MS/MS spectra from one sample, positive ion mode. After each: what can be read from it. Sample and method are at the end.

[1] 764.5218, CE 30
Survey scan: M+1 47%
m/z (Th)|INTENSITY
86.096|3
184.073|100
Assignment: Ion formula probably C43H75NO8P+. Retention 424 s.
Assigned peaks: 184.073: C5H15NO4P+

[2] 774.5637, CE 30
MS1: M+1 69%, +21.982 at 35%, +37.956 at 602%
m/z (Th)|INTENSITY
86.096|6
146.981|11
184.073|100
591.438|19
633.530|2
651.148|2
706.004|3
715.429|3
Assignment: C42H81NO9P+; most likely C42H80NO9P as [M+H]+. No structure assigned. Retention 429 s.
Assigned peaks: 86.096: C5H12N+; 184.073: C5H15NO4P+; 591.438: C32H64O7P+ (C10H17NO2 lost)

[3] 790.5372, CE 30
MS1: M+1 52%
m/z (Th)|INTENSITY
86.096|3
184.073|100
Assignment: Ion formula probably C45H77NO8P+. Retention 433 s.
Assigned peaks: 184.073: C5H15NO4P+

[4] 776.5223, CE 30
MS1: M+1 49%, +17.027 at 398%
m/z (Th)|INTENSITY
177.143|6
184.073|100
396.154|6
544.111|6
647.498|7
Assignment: PC 36:7, C44H74NO8P, [M+H]+; phosphatidylcholine by its class-specific fragments. Retention 434 s.
Assigned peaks: 184.073: C5H15NO4P+

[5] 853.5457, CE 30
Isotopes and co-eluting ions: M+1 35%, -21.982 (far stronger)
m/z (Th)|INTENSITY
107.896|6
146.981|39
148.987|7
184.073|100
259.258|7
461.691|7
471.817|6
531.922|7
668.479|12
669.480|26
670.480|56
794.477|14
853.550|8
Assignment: Ion formula C47H79N2NaO8P+; adduct and structure open. This ion alone may not settle the call. Retention 434 s.
Assigned peaks: 146.981: C2H5NaO4P+; 853.550: C47H79N2NaO8P+ (precursor)

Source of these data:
Species: Caenorhabditis elegans
MS platform: Thermo Orbitrap ID-X Tribrid
Study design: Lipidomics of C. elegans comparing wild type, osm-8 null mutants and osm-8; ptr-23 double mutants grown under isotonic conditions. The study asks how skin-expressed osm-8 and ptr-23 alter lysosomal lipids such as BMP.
Material: whole worms (day 1 adults)
Time: day 1 adult
Genotype: wild type
Method: positive mode lipidomics, C18
Medium: NGM plates with OP50, 51 mM NaCl
Project: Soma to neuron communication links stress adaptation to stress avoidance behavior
